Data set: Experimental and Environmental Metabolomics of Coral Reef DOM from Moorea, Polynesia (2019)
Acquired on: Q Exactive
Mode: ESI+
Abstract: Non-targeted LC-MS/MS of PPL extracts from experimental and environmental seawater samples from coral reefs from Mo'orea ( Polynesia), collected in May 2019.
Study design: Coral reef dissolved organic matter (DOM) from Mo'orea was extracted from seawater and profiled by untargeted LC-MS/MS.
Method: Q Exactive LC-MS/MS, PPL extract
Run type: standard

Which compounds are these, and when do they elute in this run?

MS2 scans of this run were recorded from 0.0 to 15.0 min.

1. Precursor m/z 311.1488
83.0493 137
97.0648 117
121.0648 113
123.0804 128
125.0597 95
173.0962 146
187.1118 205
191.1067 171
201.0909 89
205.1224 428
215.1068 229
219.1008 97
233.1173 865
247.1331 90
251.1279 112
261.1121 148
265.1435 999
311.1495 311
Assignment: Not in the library, but it fragments like a known compound (COC(=O)C1=CC(O)C23OOC1CC2(C)CCC3C(C)C) offset by +13.9793 = +O -H2. 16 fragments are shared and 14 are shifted. Likely C16H22O6, observed as [M+H]+. The link is tentative. Eluted at 6.42 min.
Peaks:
m/z 83.0493 C5H7O+
m/z 97.0648 C6H9O+
m/z 121.0648 C8H9O+
m/z 123.0804 C8H11O+
m/z 173.0962 C12H13O+
m/z 187.1118 C13H15O+
m/z 191.1067 C12H15O2+
m/z 201.0909 C13H13O2+
m/z 205.1224 C13H17O2+
m/z 215.1068 C14H15O2+ loss of C2H8O4
m/z 219.1008 C13H15O3+ loss of C3H8O3
m/z 233.1173 C14H17O3+ loss of C2H6O3
m/z 247.1331 C15H19O3+ loss of CH2O2 + H2O
m/z 261.1121 C15H17O4+ loss of CH6O2
m/z 265.1435 C15H21O4+ loss of CH2O2
m/z 311.1495 precursor

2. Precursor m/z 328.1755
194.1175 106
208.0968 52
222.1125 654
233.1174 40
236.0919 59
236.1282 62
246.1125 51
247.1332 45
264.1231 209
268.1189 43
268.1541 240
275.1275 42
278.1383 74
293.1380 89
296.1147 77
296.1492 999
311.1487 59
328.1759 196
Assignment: Ion formula C16H26NO6+; adduct and structure open. Eluted at 5.54 min.
Peaks:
m/z 194.1175 C11H16NO2+
m/z 208.0968 C11H14NO3+
m/z 222.1125 C12H16NO3+
m/z 233.1174 C14H17O3+ loss of C2H9NO3
m/z 236.1282 C13H18NO3+ loss of C3H8O3
m/z 246.1125 C14H16NO3+ loss of C2H10O3
m/z 247.1332 C15H19O3+ loss of CH7NO3
m/z 264.1231 C14H18NO4+ loss of C2H8O2
m/z 268.1189 C13H18NO5+ loss of C3H8O
m/z 268.1541 C14H22NO4+ loss of C2H4O2
m/z 275.1275 C16H19O4+ loss of 2 H2O + NH3
m/z 278.1383 C15H20NO4+ loss of CH6O2
m/z 293.1380 C16H21O5+ loss of H2O + NH3
m/z 296.1492 C15H22NO5+ loss of CH4O
m/z 311.1487 C16H23O6+ loss of NH3
m/z 328.1759 precursor

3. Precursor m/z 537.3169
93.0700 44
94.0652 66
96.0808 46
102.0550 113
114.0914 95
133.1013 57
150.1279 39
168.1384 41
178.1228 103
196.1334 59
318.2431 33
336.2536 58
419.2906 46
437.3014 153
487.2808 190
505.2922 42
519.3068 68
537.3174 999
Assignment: Ion formula C28H45N2O8+; adduct and structure open. Eluted at 6.04 min.
Peaks:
m/z 93.0700 C7H9+
m/z 94.0652 C6H8N+
m/z 96.0808 C6H10N+
m/z 102.0550 C4H8NO2+
m/z 114.0914 C6H12NO+
m/z 133.1013 C10H13+
m/z 150.1279 C10H16N+
m/z 168.1384 C10H18NO+
m/z 178.1228 C11H16NO+
m/z 196.1334 C11H18NO2+
m/z 318.2431 C20H32NO2+
m/z 336.2536 C20H34NO3+
m/z 419.2906 C24H39N2O4+
m/z 437.3014 C24H41N2O5+
m/z 487.2808 C27H39N2O6+ loss of CH6O2
m/z 505.2922 C27H41N2O7+ loss of CH4O
m/z 519.3068 C28H43N2O7+ loss of H2O
m/z 537.3174 precursor

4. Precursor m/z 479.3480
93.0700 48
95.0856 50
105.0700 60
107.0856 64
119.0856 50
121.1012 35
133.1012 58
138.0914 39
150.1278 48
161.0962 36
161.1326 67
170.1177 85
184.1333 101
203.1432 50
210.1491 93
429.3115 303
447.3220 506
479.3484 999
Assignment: Likely formula C27H46N2O5 ([M+H]+, ion C27H47N2O5+). Eluted at 6.54 min.
Peaks:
m/z 93.0700 C7H9+
m/z 95.0856 C7H11+
m/z 105.0700 C8H9+
m/z 107.0856 C8H11+
m/z 119.0856 C9H11+
m/z 121.1012 C9H13+
m/z 133.1012 C10H13+
m/z 138.0914 C8H12NO+
m/z 150.1278 C10H16N+
m/z 161.0962 C11H13O+
m/z 161.1326 C12H17+
m/z 170.1177 C9H16NO2+
m/z 184.1333 C10H18NO2+
m/z 203.1432 C14H19O+
m/z 210.1491 C12H20NO2+
m/z 429.3115 C26H41N2O3+ loss of CH6O2
m/z 447.3220 C26H43N2O4+ loss of CH4O
m/z 479.3484 precursor

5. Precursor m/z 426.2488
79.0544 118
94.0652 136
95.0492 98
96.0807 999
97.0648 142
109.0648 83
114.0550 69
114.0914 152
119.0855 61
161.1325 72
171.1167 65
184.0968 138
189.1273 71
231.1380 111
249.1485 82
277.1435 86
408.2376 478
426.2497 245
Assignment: Ion formula C22H36NO7+; adduct and structure open. Eluted at 6.18 min.
Peaks:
m/z 79.0544 C6H7+
m/z 94.0652 C6H8N+
m/z 95.0492 C6H7O+
m/z 96.0807 C6H10N+
m/z 97.0648 C6H9O+
m/z 109.0648 C7H9O+
m/z 114.0550 C5H8NO2+
m/z 114.0914 C6H12NO+
m/z 119.0855 C9H11+
m/z 161.1325 C12H17+
m/z 171.1167 C13H15+
m/z 184.0968 C9H14NO3+
m/z 189.1273 C13H17O+
m/z 231.1380 C15H19O2+
m/z 249.1485 C15H21O3+
m/z 277.1435 C16H21O4+
m/z 408.2376 C22H34NO6+ loss of H2O
m/z 426.2497 precursor

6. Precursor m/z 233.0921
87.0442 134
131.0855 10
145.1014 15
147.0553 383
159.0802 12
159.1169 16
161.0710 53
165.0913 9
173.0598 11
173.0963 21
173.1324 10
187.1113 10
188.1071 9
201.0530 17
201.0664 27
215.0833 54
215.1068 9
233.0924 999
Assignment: Likely formula C12H12N2O3 ([M+H]+, ion C12H13N2O3+). Eluted at 5.48 min.
Peaks:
m/z 87.0442 C4H7O2+
m/z 147.0553 C8H7N2O+ loss of C4H6O2
m/z 161.0710 C9H9N2O+ loss of C3H4O2
m/z 201.0664 C11H9N2O2+ loss of CH4O
m/z 233.0924 precursor
Chance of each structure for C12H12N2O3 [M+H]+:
methyl 3-(4-oxoquinazolin-3-yl)propanoate, COC(=O)CCn1cnc2ccccc2c1=O (23%)
other (77%)

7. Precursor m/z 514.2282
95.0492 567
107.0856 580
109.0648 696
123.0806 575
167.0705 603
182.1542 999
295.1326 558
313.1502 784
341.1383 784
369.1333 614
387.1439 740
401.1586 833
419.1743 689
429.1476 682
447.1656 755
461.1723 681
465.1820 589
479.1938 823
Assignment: Ion formula C24H36NO11+; adduct and structure open. Eluted at 6.77 min.
Peaks:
m/z 95.0492 C6H7O+
m/z 107.0856 C8H11+
m/z 109.0648 C7H9O+
m/z 123.0806 C8H11O+
m/z 167.0705 C9H11O3+
m/z 182.1542 C11H20NO+
m/z 313.1502 C12H25O9+
m/z 369.1333 C21H21O6+
m/z 387.1439 C21H23O7+
m/z 401.1586 C22H25O7+
m/z 447.1656 C23H27O9+ loss of CH9NO2

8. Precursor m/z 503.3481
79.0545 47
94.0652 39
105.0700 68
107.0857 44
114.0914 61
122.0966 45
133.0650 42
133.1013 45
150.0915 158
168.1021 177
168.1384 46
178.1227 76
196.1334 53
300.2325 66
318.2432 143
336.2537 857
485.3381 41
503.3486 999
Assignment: Ion formula C29H47N2O5+; adduct and structure open. Eluted at 5.30 min.
Peaks:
m/z 79.0545 C6H7+
m/z 94.0652 C6H8N+
m/z 105.0700 C8H9+
m/z 107.0857 C8H11+
m/z 114.0914 C6H12NO+
m/z 122.0966 C8H12N+
m/z 133.0650 C9H9O+
m/z 133.1013 C10H13+
m/z 150.0915 C9H12NO+
m/z 168.1021 C9H14NO2+
m/z 168.1384 C10H18NO+
m/z 178.1227 C11H16NO+
m/z 196.1334 C11H18NO2+
m/z 300.2325 C20H30NO+
m/z 318.2432 C20H32NO2+
m/z 336.2537 C20H34NO3+
m/z 485.3381 C29H45N2O4+ loss of H2O
m/z 503.3486 precursor

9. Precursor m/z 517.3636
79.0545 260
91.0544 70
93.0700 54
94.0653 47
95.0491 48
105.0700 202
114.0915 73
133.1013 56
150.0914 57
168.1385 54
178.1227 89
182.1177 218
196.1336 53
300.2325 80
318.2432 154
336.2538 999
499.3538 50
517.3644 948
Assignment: Ion formula C30H49N2O5+; adduct and structure open. Eluted at 5.74 min.
Peaks:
m/z 79.0545 C6H7+
m/z 91.0544 C7H7+
m/z 93.0700 C7H9+
m/z 94.0653 C6H8N+
m/z 95.0491 C6H7O+
m/z 105.0700 C8H9+
m/z 114.0915 C6H12NO+
m/z 133.1013 C10H13+
m/z 150.0914 C9H12NO+
m/z 168.1385 C10H18NO+
m/z 178.1227 C11H16NO+
m/z 182.1177 C10H16NO2+
m/z 196.1336 C11H18NO2+
m/z 300.2325 C20H30NO+
m/z 318.2432 C20H32NO2+
m/z 336.2538 C20H34NO3+
m/z 499.3538 C30H47N2O4+ loss of H2O
m/z 517.3644 precursor

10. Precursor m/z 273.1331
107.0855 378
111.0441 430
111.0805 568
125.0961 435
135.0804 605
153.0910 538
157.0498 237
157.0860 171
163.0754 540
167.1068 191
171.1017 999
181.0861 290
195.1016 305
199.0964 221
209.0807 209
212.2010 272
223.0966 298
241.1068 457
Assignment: Likely formula C13H20O6 ([M+H]+, ion C13H21O6+). Eluted at 7.19 min.
Peaks:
m/z 107.0855 C8H11+
m/z 111.0441 C6H7O2+
m/z 111.0805 C7H11O+
m/z 125.0961 C8H13O+
m/z 135.0804 C9H11O+
m/z 153.0910 C9H13O2+
m/z 157.0498 C7H9O4+
m/z 157.0860 C8H13O3+
m/z 163.0754 C10H11O2+
m/z 167.1068 C10H15O2+
m/z 171.1017 C9H15O3+
m/z 181.0861 C10H13O3+ loss of C3H8O3
m/z 195.1016 C11H15O3+ loss of C2H6O3
m/z 199.0964 C10H15O4+ loss of C3H6O2
m/z 209.0807 C11H13O4+ loss of C2H8O2
m/z 223.0966 C12H15O4+ loss of CH6O2
m/z 241.1068 C12H17O5+ loss of CH4O

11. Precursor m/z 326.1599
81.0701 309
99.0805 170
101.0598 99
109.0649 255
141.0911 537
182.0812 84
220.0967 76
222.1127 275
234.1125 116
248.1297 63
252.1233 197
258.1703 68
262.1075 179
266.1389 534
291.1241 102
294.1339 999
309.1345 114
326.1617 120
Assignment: Ion formula C16H24NO6+; adduct and structure open. Eluted at 5.98 min.
Peaks:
m/z 81.0701 C6H9+
m/z 99.0805 C6H11O+
m/z 101.0598 C5H9O2+
m/z 109.0649 C7H9O+
m/z 141.0911 C8H13O2+
m/z 182.0812 C9H12NO3+
m/z 220.0967 C12H14NO3+
m/z 222.1127 C12H16NO3+
m/z 234.1125 C13H16NO3+ loss of C3H8O3
m/z 252.1233 C13H18NO4+ loss of C3H6O2
m/z 262.1075 C14H16NO4+ loss of C2H8O2
m/z 266.1389 C14H20NO4+ loss of C2H4O2
m/z 294.1339 C15H20NO5+ loss of CH4O
m/z 309.1345 C16H21O6+ loss of NH3
m/z 326.1617 precursor

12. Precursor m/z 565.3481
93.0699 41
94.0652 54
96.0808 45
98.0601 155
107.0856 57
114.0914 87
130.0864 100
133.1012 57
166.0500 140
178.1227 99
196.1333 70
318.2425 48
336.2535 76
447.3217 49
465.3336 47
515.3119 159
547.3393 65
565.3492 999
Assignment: Ion formula C30H49N2O8+; adduct and structure open. Eluted at 6.54 min.
Peaks:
m/z 93.0699 C7H9+
m/z 94.0652 C6H8N+
m/z 96.0808 C6H10N+
m/z 98.0601 C5H8NO+
m/z 107.0856 C8H11+
m/z 114.0914 C6H12NO+
m/z 130.0864 C6H12NO2+
m/z 133.1012 C10H13+
m/z 166.0500 C8H8NO3+
m/z 178.1227 C11H16NO+
m/z 196.1333 C11H18NO2+
m/z 318.2425 C20H32NO2+
m/z 336.2535 C20H34NO3+
m/z 447.3217 C26H43N2O4+
m/z 465.3336 C26H45N2O5+
m/z 515.3119 C29H43N2O6+ loss of CH6O2
m/z 547.3393 C30H47N2O7+ loss of H2O
m/z 565.3492 precursor

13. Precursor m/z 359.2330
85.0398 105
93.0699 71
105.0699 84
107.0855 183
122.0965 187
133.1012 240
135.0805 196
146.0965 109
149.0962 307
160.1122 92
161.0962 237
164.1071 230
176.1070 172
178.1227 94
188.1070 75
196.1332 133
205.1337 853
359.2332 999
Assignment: Ion formula C21H31N2O3+; adduct and structure open. Eluted at 5.44 min.
Peaks:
m/z 85.0398 C3H5N2O+
m/z 93.0699 C7H9+
m/z 105.0699 C8H9+
m/z 107.0855 C8H11+
m/z 122.0965 C8H12N+
m/z 133.1012 C10H13+
m/z 135.0805 C9H11O+
m/z 146.0965 C10H12N+
m/z 149.0962 C10H13O+
m/z 160.1122 C11H14N+
m/z 161.0962 C11H13O+
m/z 164.1071 C10H14NO+
m/z 176.1070 C11H14NO+
m/z 178.1227 C11H16NO+
m/z 188.1070 C12H14NO+
m/z 196.1332 C11H18NO2+
m/z 205.1337 C12H17N2O+
m/z 359.2332 precursor

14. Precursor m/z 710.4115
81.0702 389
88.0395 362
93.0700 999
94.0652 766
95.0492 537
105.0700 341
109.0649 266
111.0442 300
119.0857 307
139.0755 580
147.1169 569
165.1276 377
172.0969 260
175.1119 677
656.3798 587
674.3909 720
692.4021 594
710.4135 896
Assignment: Ion formula C37H60NO12+; adduct and structure open. Eluted at 5.90 min.
Peaks:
m/z 81.0702 C6H9+
m/z 88.0395 C3H6NO2+
m/z 93.0700 C7H9+
m/z 94.0652 C6H8N+
m/z 95.0492 C6H7O+
m/z 105.0700 C8H9+
m/z 109.0649 C7H9O+
m/z 111.0442 C6H7O2+
m/z 119.0857 C9H11+
m/z 139.0755 C8H11O2+
m/z 147.1169 C11H15+
m/z 165.1276 C11H17O+
m/z 172.0969 C8H14NO3+
m/z 175.1119 C12H15O+
m/z 656.3798 C37H54NO9+ loss of 3 H2O
m/z 674.3909 C37H56NO10+ loss of 2 H2O
m/z 692.4021 C37H58NO11+ loss of H2O
m/z 710.4135 precursor

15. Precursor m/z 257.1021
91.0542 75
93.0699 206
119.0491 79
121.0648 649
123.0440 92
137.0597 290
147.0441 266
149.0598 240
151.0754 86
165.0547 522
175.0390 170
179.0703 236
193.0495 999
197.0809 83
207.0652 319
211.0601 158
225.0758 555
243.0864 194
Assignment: Likely formula C12H16O6 ([M+H]+, ion C12H17O6+). Eluted at 5.62 min.
Peaks:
m/z 91.0542 C7H7+
m/z 93.0699 C7H9+
m/z 119.0491 C8H7O+
m/z 121.0648 C8H9O+
m/z 123.0440 C7H7O2+
m/z 137.0597 C8H9O2+
m/z 147.0441 C9H7O2+
m/z 149.0598 C9H9O2+
m/z 151.0754 C9H11O2+
m/z 165.0547 C9H9O3+ loss of C3H8O3
m/z 175.0390 C10H7O3+ loss of C2H10O3
m/z 179.0703 C10H11O3+ loss of C2H6O3
m/z 193.0495 C10H9O4+ loss of C2H8O2
m/z 197.0809 C10H13O4+ loss of C2H4O2
m/z 207.0652 C11H11O4+ loss of CH6O2
m/z 211.0601 C10H11O5+ loss of C2H6O
m/z 225.0758 C11H13O5+ loss of CH4O
m/z 243.0864 C11H15O6+ loss of CH2

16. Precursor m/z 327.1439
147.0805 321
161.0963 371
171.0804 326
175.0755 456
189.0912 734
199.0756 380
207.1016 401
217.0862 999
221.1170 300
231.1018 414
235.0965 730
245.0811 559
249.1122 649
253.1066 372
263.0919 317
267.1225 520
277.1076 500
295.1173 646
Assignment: Likely formula C16H22O7 ([M+H]+, ion C16H23O7+). Eluted at 6.38 min.
Peaks:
m/z 147.0805 C10H11O+
m/z 161.0963 C11H13O+
m/z 171.0804 C12H11O+
m/z 175.0755 C11H11O2+
m/z 189.0912 C12H13O2+
m/z 199.0756 C13H11O2+
m/z 207.1016 C12H15O3+
m/z 217.0862 C13H13O3+
m/z 221.1170 C13H17O3+
m/z 231.1018 C14H15O3+ loss of C2H8O4
m/z 235.0965 C13H15O4+ loss of C3H8O3
m/z 245.0811 C14H13O4+ loss of C2H10O3
m/z 249.1122 C14H17O4+ loss of C2H6O3
m/z 253.1066 C13H17O5+ loss of C3H6O2
m/z 263.0919 C14H15O5+ loss of C2H8O2
m/z 267.1225 C14H19O5+ loss of C2H4O2
m/z 277.1076 C15H17O5+ loss of CH6O2
m/z 295.1173 C15H19O6+ loss of CH4O

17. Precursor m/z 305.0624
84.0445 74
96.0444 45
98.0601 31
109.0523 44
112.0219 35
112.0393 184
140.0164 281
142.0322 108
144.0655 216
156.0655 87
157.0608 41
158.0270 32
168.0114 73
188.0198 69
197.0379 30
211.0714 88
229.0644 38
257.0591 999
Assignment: Ion formula C11H17N2O4S2+; adduct and structure open. Eluted at 6.12 min.
Peaks:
m/z 84.0445 C4H6NO+
m/z 96.0444 C5H6NO+
m/z 112.0393 C5H6NO2+
m/z 140.0164 C6H6NOS+
m/z 142.0322 C6H8NOS+
m/z 144.0655 C6H10NO3+
m/z 156.0655 C7H10NO3+
m/z 157.0608 C6H9N2O3+
m/z 168.0114 C7H6NO2S+
m/z 188.0198 C7H10NOS2+
m/z 211.0714 C9H11N2O4+ loss of C2H6S2
m/z 257.0591 C10H13N2O4S+ loss of CH4S

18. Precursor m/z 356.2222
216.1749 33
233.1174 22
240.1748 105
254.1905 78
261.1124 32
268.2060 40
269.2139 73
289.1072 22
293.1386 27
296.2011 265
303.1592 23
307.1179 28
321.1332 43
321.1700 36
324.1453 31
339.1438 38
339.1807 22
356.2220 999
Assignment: Ion formula C22H30NO3+; adduct and structure open. Eluted at 6.56 min.
Peaks:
m/z 216.1749 C15H22N+
m/z 233.1174 C14H17O3+
m/z 240.1748 C17H22N+
m/z 254.1905 C18H24N+
m/z 268.2060 C19H26N+ loss of C3H4O3
m/z 269.2139 C19H27N+•
m/z 296.2011 C20H26NO+ loss of C2H4O2
m/z 356.2220 precursor

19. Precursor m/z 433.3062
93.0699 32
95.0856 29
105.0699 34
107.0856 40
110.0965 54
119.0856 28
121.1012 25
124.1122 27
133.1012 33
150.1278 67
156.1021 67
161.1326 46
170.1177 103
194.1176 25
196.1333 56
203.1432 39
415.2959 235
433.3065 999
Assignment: Ion formula C25H41N2O4+; adduct and structure open. Eluted at 5.68 min.
Peaks:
m/z 93.0699 C7H9+
m/z 95.0856 C7H11+
m/z 105.0699 C8H9+
m/z 107.0856 C8H11+
m/z 110.0965 C7H12N+
m/z 119.0856 C9H11+
m/z 121.1012 C9H13+
m/z 124.1122 C8H14N+
m/z 133.1012 C10H13+
m/z 150.1278 C10H16N+
m/z 156.1021 C8H14NO2+
m/z 161.1326 C12H17+
m/z 170.1177 C9H16NO2+
m/z 194.1176 C11H16NO2+
m/z 196.1333 C11H18NO2+
m/z 203.1432 C14H19O+
m/z 415.2959 C25H39N2O3+ loss of H2O
m/z 433.3065 precursor

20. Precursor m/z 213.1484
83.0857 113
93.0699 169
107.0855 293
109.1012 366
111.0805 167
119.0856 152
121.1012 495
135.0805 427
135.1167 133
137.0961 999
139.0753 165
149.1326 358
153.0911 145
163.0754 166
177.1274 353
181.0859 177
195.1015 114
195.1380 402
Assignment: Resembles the [M+H]+ spectrum of 9-Epiblumenol B (CC1=CC(=O)CC(C)(C)C1(O)CCC(C)O, m/z 227.1642); the precursor differs by -CH2. (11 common, 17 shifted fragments) So [M+H]+ of C12H20O3. The link is tentative. Eluted at 6.94 min.
Peaks:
m/z 83.0857 C6H11+
m/z 93.0699 C7H9+
m/z 107.0855 C8H11+
m/z 109.1012 C8H13+
m/z 111.0805 C7H11O+
m/z 119.0856 C9H11+ loss of C3H10O3
m/z 121.1012 C9H13+ loss of C3H8O3
m/z 135.0805 C9H11O+ loss of C3H10O2
m/z 135.1167 C10H15+ loss of C2H6O3
m/z 137.0961 C9H13O+ loss of C3H8O2
m/z 139.0753 C8H11O2+ loss of C4H10O
m/z 149.1326 C11H17+ loss of CH2O2 + H2O
m/z 153.0911 C9H13O2+ loss of C3H8O
m/z 177.1274 C12H17O+ loss of 2 H2O
m/z 195.1380 C12H19O2+ loss of H2O

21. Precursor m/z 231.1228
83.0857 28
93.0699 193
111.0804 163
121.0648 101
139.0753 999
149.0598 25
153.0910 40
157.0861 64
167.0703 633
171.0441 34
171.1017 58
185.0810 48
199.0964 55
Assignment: Likely formula C11H18O5 ([M+H]+, ion C11H19O5+). Eluted at 6.36 min.
Peaks:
m/z 93.0699 C7H9+
m/z 111.0804 C7H11O+
m/z 121.0648 C8H9O+
m/z 139.0753 C8H11O2+ loss of C3H8O3
m/z 157.0861 C8H13O3+ loss of C3H6O2
m/z 167.0703 C9H11O3+ loss of C2H8O2
m/z 171.1017 C9H15O3+ loss of C2H4O2
m/z 185.0810 C9H13O4+ loss of C2H6O
m/z 199.0964 C10H15O4+ loss of CH4O
Chance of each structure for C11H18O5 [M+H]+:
dimethyl 4-oxononanedioate, COC(=O)CCCCC(=O)CCC(=O)OC (18%)
other (82%)

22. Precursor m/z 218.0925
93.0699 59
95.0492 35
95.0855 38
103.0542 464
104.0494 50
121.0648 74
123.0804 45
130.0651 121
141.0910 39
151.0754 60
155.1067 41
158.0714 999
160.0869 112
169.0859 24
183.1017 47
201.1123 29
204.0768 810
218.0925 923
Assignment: Likely formula C11H11N3O2 ([M+H]+, ion C11H12N3O2+). Class: Diazanaphthalenes. Eluted at 6.08 min.
Peaks:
m/z 93.0699 C7H9+
m/z 103.0542 C8H7+
m/z 104.0494 C7H6N+
m/z 121.0648 C8H9O+ loss of C3H3N3O
m/z 123.0804 C8H11O+ loss of C3HN3O
m/z 130.0651 C9H8N+ loss of C2H4N2O2
m/z 151.0754 C9H11O2+ loss of C2HN3
m/z 158.0714 C9H8N3+ loss of C2H4O2
m/z 160.0869 C9H10N3+ loss of C2H2O2
m/z 204.0768 C10H10N3O2+ loss of CH2
m/z 218.0925 precursor
Chance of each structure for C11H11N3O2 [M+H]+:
COC(=O)c1nnc2cc(C)c(C)cc2n1 (in silico) (14%)
other (86%)

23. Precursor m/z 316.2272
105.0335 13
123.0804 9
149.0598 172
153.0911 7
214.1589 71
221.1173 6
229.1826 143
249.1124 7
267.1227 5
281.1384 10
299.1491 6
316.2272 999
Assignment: Ion formula C20H30NO2+; adduct and structure open. Eluted at 6.39 min.
Peaks:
m/z 105.0335 C7H5O+
m/z 123.0804 C8H11O+
m/z 149.0598 C9H9O2+
m/z 153.0911 C9H13O2+
m/z 214.1589 C15H20N+
m/z 229.1826 C16H23N+•
m/z 316.2272 precursor

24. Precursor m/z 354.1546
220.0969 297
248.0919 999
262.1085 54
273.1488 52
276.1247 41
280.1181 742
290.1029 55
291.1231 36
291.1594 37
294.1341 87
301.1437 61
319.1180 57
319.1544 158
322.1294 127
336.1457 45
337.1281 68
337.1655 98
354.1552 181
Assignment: Ion formula C17H24NO7+; adduct and structure open. Eluted at 5.82 min.
Peaks:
m/z 220.0969 C12H14NO3+
m/z 248.0919 C13H14NO4+
m/z 262.1085 C14H16NO4+ loss of C3H8O3
m/z 280.1181 C14H18NO5+ loss of C3H6O2
m/z 290.1029 C15H16NO5+ loss of C2H8O2
m/z 294.1341 C15H20NO5+ loss of C2H4O2
m/z 319.1180 C17H19O6+ loss of H2O + NH3
m/z 322.1294 C16H20NO6+ loss of CH4O
m/z 337.1281 C17H21O7+ loss of NH3
m/z 354.1552 precursor

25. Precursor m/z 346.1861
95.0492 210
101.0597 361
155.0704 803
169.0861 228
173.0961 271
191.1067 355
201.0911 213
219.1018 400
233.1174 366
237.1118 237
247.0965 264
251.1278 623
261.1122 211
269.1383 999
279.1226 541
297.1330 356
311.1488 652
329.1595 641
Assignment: Likely formula C16H24O7 ([M+NH4]+, ion C16H28NO7+). Eluted at 6.91 min.
Peaks:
m/z 95.0492 C6H7O+
m/z 101.0597 C5H9O2+
m/z 155.0704 C8H11O3+
m/z 169.0861 C9H13O3+
m/z 173.0961 C12H13O+
m/z 201.0911 C13H13O2+
m/z 219.1018 C13H15O3+
m/z 233.1174 C14H17O3+
m/z 237.1118 C13H17O4+
m/z 247.0965 C14H15O4+ loss of C2H13NO3
m/z 251.1278 C14H19O4+ loss of C2H9NO3
m/z 261.1122 C15H17O4+ loss of CH11NO3
m/z 269.1383 C14H21O5+ loss of C2H7NO2
m/z 279.1226 C15H19O5+ loss of CH9NO2
m/z 297.1330 C15H21O6+ loss of CH7NO
m/z 311.1488 C16H23O6+ loss of H2O + NH3
m/z 329.1595 C16H25O7+ loss of NH3

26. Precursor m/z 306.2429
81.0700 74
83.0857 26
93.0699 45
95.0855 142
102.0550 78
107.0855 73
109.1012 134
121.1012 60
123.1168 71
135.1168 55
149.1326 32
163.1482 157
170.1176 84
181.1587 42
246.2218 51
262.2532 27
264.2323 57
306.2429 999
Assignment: Ion formula C19H32NO2+; adduct and structure open. Eluted at 6.44 min.
Peaks:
m/z 81.0700 C6H9+
m/z 83.0857 C6H11+
m/z 93.0699 C7H9+
m/z 95.0855 C7H11+
m/z 102.0550 C4H8NO2+
m/z 107.0855 C8H11+
m/z 109.1012 C8H13+
m/z 121.1012 C9H13+
m/z 123.1168 C9H15+
m/z 135.1168 C10H15+
m/z 149.1326 C11H17+
m/z 163.1482 C12H19+
m/z 170.1176 C9H16NO2+
m/z 181.1587 C12H21O+
m/z 246.2218 C17H28N+ loss of C2H4O2
m/z 262.2532 C18H32N+ loss of CO2
m/z 264.2323 C17H30NO+ loss of C2H2O
m/z 306.2429 precursor

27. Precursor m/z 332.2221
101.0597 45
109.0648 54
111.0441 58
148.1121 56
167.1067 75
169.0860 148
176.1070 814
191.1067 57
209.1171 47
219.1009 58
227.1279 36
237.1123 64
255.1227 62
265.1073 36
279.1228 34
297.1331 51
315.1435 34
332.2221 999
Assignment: Ion formula C20H30NO3+; adduct and structure open. Eluted at 5.62 min.
Peaks:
m/z 101.0597 C5H9O2+
m/z 109.0648 C7H9O+
m/z 111.0441 C6H7O2+
m/z 148.1121 C10H14N+
m/z 167.1067 C10H15O2+
m/z 169.0860 C9H13O3+
m/z 176.1070 C11H14NO+
m/z 191.1067 C12H15O2+
m/z 209.1171 C12H17O3+
m/z 219.1009 C13H15O3+
m/z 332.2221 precursor

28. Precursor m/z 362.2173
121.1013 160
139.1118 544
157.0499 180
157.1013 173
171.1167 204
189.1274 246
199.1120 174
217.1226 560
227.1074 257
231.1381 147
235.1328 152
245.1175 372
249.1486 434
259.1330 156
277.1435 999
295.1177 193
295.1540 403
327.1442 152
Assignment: Likely formula C17H28O7 ([M+NH4]+, ion C17H32NO7+). Eluted at 5.68 min.
Peaks:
m/z 121.1013 C9H13+
m/z 139.1118 C9H15O+
m/z 157.0499 C7H9O4+
m/z 157.1013 C12H13+
m/z 171.1167 C13H15+
m/z 189.1274 C13H17O+
m/z 199.1120 C14H15O+
m/z 217.1226 C14H17O2+
m/z 231.1381 C15H19O2+
m/z 235.1328 C14H19O3+
m/z 245.1175 C15H17O3+
m/z 249.1486 C15H21O3+
m/z 259.1330 C16H19O3+
m/z 277.1435 C16H21O4+ loss of CH11NO3
m/z 295.1540 C16H23O5+ loss of CH9NO2
